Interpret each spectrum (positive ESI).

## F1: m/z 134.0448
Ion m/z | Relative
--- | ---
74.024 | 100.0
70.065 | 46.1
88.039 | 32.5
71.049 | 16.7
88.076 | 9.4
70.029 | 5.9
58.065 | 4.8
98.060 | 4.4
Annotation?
The ion is C4H8NO4+. Likely class: Carboxylic acids and derivatives. Confidence 1.00. Observed at 0.8 min.
Annotated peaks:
  70.029 C3H4NO+ loss of CH2O2 + H2O
  74.024 C2H4NO2+ loss of C2H4O2
  88.039 C3H6NO2+ loss of CH2O2

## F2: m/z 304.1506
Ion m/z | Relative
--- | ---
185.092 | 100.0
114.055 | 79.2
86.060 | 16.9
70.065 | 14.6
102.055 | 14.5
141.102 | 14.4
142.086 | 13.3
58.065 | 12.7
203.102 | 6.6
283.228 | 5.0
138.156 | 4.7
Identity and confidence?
Level 3: related to the [M+H]+ ion of Deoxymugineic acid (DMA), O=C(O)C(O)CCNC(CCN1CCC1C(=O)O)C(=O)O, with +HN -O (-0.9840 Da). Ion C12H22N3O6+, neutral C12H21N3O6. The scaffold is a hypothesis. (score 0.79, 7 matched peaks). Observed at 0.8 min.
Annotated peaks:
  70.065 C4H8N+
  86.060 C4H8NO+
  102.055 C4H8NO2+
  114.055 C5H8NO2+
  141.102 C7H13N2O+
  142.086 C7H12NO2+
  185.092 C8H13N2O3+
  203.102 C8H15N2O4+

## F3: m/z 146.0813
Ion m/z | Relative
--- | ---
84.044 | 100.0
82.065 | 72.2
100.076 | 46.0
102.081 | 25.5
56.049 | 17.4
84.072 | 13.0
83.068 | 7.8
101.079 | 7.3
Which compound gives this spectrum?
The ion is C6H12NO3+. Likely class: Carboxylic acids and derivatives. Confidence 1.00. Observed at 0.8 min.
Annotated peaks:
  56.049 C3H6N+ loss of C3H6O3
  82.065 C5H8N+ loss of CH2O2 + H2O
  84.044 C4H6NO+ loss of C2H6O2
  100.076 C5H10NO+ loss of CH2O2

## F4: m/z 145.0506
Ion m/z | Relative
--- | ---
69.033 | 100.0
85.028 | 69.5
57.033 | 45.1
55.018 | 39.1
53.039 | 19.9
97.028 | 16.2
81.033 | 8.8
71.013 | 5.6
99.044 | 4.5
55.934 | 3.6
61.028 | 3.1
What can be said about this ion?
The ion is C6H9O4+. Confidence 1.00. Observed at 0.8 min.
Annotated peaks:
  53.039 C4H5+ loss of C2H4O4
  55.018 C3H3O+ loss of C3H6O3
  57.033 C3H5O+ loss of C3H4O3
  69.033 C4H5O+ loss of C2H4O3
  71.013 C3H3O2+ loss of C3H6O2
  81.033 C5H5O+ loss of CH2O2 + H2O
  85.028 C4H5O2+ loss of C2H4O2
  97.028 C5H5O2+ loss of CH4O2
  99.044 C5H7O2+ loss of CH2O2

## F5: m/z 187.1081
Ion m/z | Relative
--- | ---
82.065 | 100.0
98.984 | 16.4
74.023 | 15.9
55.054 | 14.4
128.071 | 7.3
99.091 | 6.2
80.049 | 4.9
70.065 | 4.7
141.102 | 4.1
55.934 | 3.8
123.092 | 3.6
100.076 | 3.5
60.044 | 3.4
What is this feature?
Ion C8H15N2O3+, likely [M+H]+ of C8H14N2O3; structure open. Likely class: Carboxylic acids and derivatives. Confidence 0.85. Observed at 0.9 min.
Annotated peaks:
  55.054 C4H7+
  70.065 C4H8N+
  74.023 C2H4NO2+
  80.049 C5H6N+
  82.065 C5H8N+
  99.091 C5H11N2+ loss of C3H4O3
  128.071 C6H10NO2+ loss of C2H5NO
  141.102 C7H13N2O+ loss of CH2O2

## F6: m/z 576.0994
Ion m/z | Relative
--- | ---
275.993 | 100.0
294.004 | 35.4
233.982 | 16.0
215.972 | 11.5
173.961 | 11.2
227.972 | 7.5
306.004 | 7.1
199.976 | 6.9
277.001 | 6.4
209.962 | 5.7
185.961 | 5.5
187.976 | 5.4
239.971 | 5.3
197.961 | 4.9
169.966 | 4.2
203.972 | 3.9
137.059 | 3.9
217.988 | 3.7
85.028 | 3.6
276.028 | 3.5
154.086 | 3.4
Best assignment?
Unassigned. Observed at 0.9 min.

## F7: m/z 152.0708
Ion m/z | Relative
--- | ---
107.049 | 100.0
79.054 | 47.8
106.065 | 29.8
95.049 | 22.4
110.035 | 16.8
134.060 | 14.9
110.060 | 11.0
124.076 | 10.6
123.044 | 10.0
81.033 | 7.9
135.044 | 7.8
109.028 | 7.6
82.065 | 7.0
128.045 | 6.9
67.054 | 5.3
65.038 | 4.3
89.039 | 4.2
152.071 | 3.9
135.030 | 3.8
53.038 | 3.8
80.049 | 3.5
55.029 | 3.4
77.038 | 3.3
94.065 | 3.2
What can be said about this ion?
The ion is C8H10NO2+. Likely class: Phenols. Confidence 1.00. Observed at 0.9 min.
Annotated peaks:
  65.038 C5H5+ loss of C3H5NO2
  67.054 C5H7+ loss of C3H3NO2
  79.054 C6H7+ loss of C2H3NO2
  81.033 C5H5O+ loss of C3H5NO
  82.065 C5H8N+ loss of C3H2O2
  89.039 C7H5+ loss of CH5NO2
  95.049 C6H7O+ loss of C2H3NO
  106.065 C7H8N+ loss of CH2O2
  107.049 C7H7O+ loss of CH3NO
  109.028 C6H5O2+ loss of C2H5N
  110.060 C6H8NO+ loss of C2H2O
  123.044 C7H7O2+ loss of CH3N
  124.076 C7H10NO+ loss of CO
  134.060 C8H8NO+ loss of H2O
  135.044 C8H7O2+ loss of NH3
  152.071 C8H10NO2+ precursor

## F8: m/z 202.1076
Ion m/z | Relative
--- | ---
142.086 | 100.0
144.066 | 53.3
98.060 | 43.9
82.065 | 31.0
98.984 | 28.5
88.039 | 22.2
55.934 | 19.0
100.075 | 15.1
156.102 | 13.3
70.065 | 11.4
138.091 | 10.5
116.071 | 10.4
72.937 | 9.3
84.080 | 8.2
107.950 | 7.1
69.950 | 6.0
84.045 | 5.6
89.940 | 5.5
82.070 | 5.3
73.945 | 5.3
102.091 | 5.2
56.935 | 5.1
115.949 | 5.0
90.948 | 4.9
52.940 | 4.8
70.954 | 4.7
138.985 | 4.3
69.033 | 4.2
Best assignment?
Ion C9H16NO4+, likely [M+H]+ of C9H15NO4; structure open. Confidence 0.90. Observed at 0.9 min.
Annotated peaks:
  69.033 C4H5O+
  70.065 C4H8N+
  82.065 C5H8N+
  84.045 C4H6NO+
  84.080 C5H10N+
  88.039 C3H6NO2+
  98.060 C5H8NO+
  100.075 C5H10NO+
  102.091 C5H12NO+
  116.071 C5H10NO2+ loss of C4H6O2
  138.091 C8H12NO+ loss of CH2O2 + H2O
  142.086 C7H12NO2+ loss of C2H4O2
  144.066 C6H10NO3+ loss of C3H6O
  156.102 C8H14NO2+ loss of CH2O2

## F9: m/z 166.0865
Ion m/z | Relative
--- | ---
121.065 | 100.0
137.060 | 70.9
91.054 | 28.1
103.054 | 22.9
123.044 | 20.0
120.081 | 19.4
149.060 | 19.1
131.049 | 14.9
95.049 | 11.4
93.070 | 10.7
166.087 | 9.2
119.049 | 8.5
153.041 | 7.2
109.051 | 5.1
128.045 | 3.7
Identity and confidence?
The ion is C9H12NO2+. Confidence 1.00. Observed at 0.9 min.
Annotated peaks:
  91.054 C7H7+ loss of C2H5NO2
  93.070 C7H9+ loss of C2H3NO2
  95.049 C6H7O+ loss of C3H5NO
  103.054 C8H7+ loss of CH5NO2
  119.049 C8H7O+ loss of CH5NO
  120.081 C8H10N+ loss of CH2O2
  121.065 C8H9O+ loss of CH3NO
  123.044 C7H7O2+ loss of C2H5N
  131.049 C9H7O+ loss of H2O + NH3
  137.060 C8H9O2+ loss of CH3N
  149.060 C9H9O2+ loss of NH3
  166.087 C9H12NO2+ precursor

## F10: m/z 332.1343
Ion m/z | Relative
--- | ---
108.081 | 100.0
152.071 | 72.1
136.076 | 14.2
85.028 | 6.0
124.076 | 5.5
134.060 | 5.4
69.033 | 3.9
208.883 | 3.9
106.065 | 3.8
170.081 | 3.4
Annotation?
The ion is C14H22NO8+. Likely class: Pyridines and derivatives. Confidence 1.00. Observed at 0.9 min.
Annotated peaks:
  85.028 C4H5O2+
  108.081 C7H10N+
  124.076 C7H10NO+
  134.060 C8H8NO+
  136.076 C8H10NO+
  152.071 C8H10NO2+

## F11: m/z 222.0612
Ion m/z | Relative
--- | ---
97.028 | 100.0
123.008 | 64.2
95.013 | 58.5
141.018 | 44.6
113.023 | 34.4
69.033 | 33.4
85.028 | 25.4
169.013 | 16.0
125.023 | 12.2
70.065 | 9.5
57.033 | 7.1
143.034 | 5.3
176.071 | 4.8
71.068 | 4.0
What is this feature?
Ion C7H12NO7+, likely [M+NH4]+ of C7H8O7; structure open. Confidence 0.99. Observed at 1.0 min.
Annotated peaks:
  57.033 C3H5O+
  69.033 C4H5O+
  85.028 C4H5O2+
  95.013 C5H3O2+
  97.028 C5H5O2+
  113.023 C5H5O3+
  125.023 C6H5O3+ loss of CH7NO4
  141.018 C6H5O4+ loss of CH7NO3
  143.034 C6H7O4+ loss of CH5NO3
  169.013 C7H5O5+ loss of 2 H2O + NH3

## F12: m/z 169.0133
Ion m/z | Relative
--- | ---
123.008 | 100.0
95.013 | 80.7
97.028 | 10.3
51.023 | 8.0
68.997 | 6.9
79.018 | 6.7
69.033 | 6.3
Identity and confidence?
The ion is C7H5O5+. Confidence 1.00. Observed at 1.0 min.
Annotated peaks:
  51.023 C4H3+
  68.997 C3HO2+
  69.033 C4H5O+ loss of C3O4
  79.018 C5H3O+ loss of C2H2O4
  95.013 C5H3O2+ loss of C2H2O3
  97.028 C5H5O2+ loss of C2O3

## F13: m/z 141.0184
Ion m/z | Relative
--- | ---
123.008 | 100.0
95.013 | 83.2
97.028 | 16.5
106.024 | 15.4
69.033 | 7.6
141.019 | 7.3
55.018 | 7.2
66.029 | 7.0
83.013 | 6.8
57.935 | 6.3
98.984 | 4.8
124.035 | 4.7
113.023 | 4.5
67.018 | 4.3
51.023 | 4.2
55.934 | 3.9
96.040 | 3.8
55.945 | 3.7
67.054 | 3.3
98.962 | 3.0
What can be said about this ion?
The ion is C6H5O4+. Confidence 1.00. Observed at 1.0 min.
Annotated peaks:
  51.023 C4H3+ loss of C2H2O4
  55.018 C3H3O+ loss of C3H2O3
  67.018 C4H3O+ loss of C2H2O3
  69.033 C4H5O+ loss of C2O3
  83.013 C4H3O2+ loss of C2H2O2
  95.013 C5H3O2+ loss of CH2O2
  97.028 C5H5O2+ loss of CO2
  113.023 C5H5O3+ loss of CO
  141.019 C6H5O4+ precursor

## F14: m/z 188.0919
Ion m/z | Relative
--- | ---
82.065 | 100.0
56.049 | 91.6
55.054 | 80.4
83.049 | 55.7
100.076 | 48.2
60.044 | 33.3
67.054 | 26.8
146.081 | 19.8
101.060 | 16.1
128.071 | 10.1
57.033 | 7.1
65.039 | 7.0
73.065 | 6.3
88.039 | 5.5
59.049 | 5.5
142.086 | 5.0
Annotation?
The ion is C8H14NO4+. Confidence 1.00. Observed at 1.0 min.
Annotated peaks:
  55.054 C4H7+
  56.049 C3H6N+
  57.033 C3H5O+
  59.049 C3H7O+
  60.044 C2H6NO+
  65.039 C5H5+
  67.054 C5H7+
  73.065 C4H9O+
  82.065 C5H8N+
  83.049 C5H7O+
  88.039 C3H6NO2+
  100.076 C5H10NO+ loss of C3H4O3
  101.060 C5H9O2+ loss of C3H5NO2
  128.071 C6H10NO2+ loss of C2H4O2
  142.086 C7H12NO2+ loss of CH2O2
  146.081 C6H12NO3+ loss of C2H2O

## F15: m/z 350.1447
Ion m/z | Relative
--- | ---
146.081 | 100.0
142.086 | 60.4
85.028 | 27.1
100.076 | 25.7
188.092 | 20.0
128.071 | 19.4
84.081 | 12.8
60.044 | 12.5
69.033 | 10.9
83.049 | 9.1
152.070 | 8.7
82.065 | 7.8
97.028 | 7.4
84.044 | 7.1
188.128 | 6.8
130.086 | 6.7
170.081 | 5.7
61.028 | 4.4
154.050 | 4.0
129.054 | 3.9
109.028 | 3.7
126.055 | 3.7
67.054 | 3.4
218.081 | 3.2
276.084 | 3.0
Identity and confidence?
The ion is C14H24NO9+. Confidence 1.00. Observed at 1.0 min.
Annotated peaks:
  60.044 C2H6NO+
  61.028 C2H5O2+
  69.033 C4H5O+
  82.065 C5H8N+
  83.049 C5H7O+
  84.044 C4H6NO+
  84.081 C5H10N+
  85.028 C4H5O2+
  97.028 C5H5O2+
  100.076 C5H10NO+
  128.071 C6H10NO2+
  130.086 C6H12NO2+
  142.086 C7H12NO2+
  146.081 C6H12NO3+
  152.070 C8H10NO2+
  154.050 C7H8NO3+
  170.081 C8H12NO3+
  188.092 C8H14NO4+
  188.128 C9H18NO3+

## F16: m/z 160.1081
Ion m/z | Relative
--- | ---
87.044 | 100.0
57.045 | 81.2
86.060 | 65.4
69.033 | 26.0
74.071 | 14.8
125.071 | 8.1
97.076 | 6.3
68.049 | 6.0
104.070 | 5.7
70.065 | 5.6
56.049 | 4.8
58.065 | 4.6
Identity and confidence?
Ion C6H14N3O2+, likely [M+H]+ of C6H13N3O2; structure open. Confidence 0.92. Observed at 1.0 min.
Possible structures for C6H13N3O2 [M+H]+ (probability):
  4-[(N'-methylcarbamimidoyl)amino]butanoic acid, CN=C(N)NCCCC(=O)O: 0.28
  other: 0.72
Annotated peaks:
  56.049 C3H6N+
  57.045 C2H5N2+
  58.065 C3H8N+
  68.049 C4H6N+ loss of C2H8N2O2
  69.033 C4H5O+ loss of C2H9N3O
  70.065 C4H8N+ loss of C2H6N2O2
  86.060 C4H8NO+ loss of C2H6N2O
  87.044 C4H7O2+ loss of C2H7N3
  97.076 C5H9N2+ loss of CH5NO2
  104.070 C4H10NO2+ loss of C2H4N2
  125.071 C6H9N2O+ loss of H2O + NH3

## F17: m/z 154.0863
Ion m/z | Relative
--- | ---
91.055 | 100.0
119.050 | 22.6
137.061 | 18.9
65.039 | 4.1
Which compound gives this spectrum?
C8H11NO2, seen as [M+H]+. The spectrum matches Dopamine, NCCc1ccc(O)c(O)c1 (MSI level 2). Class: Benzenoids > Phenols. Observed at 1.0 min.
Annotated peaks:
  65.039 C5H5+ loss of C3H7NO2
  91.055 C7H7+ benzyl/tropylium
  119.050 C8H7O+ loss of H2O + NH3

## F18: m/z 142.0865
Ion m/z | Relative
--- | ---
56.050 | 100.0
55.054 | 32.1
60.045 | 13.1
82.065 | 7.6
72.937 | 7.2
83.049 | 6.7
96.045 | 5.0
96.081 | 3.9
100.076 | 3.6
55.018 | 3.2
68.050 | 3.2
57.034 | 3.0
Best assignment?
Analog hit: Pipecolic acid | O=C(O)C1CCCCN1 | [M+H]+ | delta +12.0000 | +C. Formula C7H11NO2, [M+H]+. The link is tentative. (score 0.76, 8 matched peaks) Possibly an in-source product of F15. Observed at 1.0 min.
Annotated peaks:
  55.054 C4H7+ loss of C3H5NO2
  56.050 C3H6N+ loss of C4H6O2
  68.050 C4H6N+ loss of C3H6O2
  82.065 C5H8N+ loss of C2H4O2
  96.081 C6H10N+ loss of CH2O2

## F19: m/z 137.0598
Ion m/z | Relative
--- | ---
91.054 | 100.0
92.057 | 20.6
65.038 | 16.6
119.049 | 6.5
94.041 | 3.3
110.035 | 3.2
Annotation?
The ion is C8H9O2+. Possibly formed in the source. Confidence 1.00. Observed at 1.0 min.
Annotated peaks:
  65.038 C5H5+ loss of C3H4O2
  91.054 C7H7+ loss of CH2O2
  119.049 C8H7O+ loss of H2O

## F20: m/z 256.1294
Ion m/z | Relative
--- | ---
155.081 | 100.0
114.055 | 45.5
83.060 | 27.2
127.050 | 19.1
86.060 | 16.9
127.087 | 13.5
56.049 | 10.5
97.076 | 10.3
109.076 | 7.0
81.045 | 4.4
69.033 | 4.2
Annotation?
The ion is C11H18N3O4+. Likely class: Carboxylic acids and derivatives. Confidence 0.96. Observed at 1.0 min.
Annotated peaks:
  56.049 C3H6N+
  69.033 C4H5O+
  81.045 C4H5N2+
  83.060 C4H7N2+
  86.060 C4H8NO+
  97.076 C5H9N2+
  109.076 C6H9N2+
  114.055 C5H8NO2+
  127.050 C5H7N2O2+
  127.087 C6H11N2O+
  155.081 C7H11N2O2+

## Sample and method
Organism or sample type: Piper
Mass spectrometer: Orbitrap ID-X
Study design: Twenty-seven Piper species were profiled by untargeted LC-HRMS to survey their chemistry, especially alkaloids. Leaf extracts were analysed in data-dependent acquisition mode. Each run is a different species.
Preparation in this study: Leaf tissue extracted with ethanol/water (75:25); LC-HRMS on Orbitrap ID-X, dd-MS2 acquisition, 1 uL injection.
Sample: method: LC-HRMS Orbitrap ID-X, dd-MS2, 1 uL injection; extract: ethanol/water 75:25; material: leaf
Data set: Piper Plants LC-HRMS Screening
Accession: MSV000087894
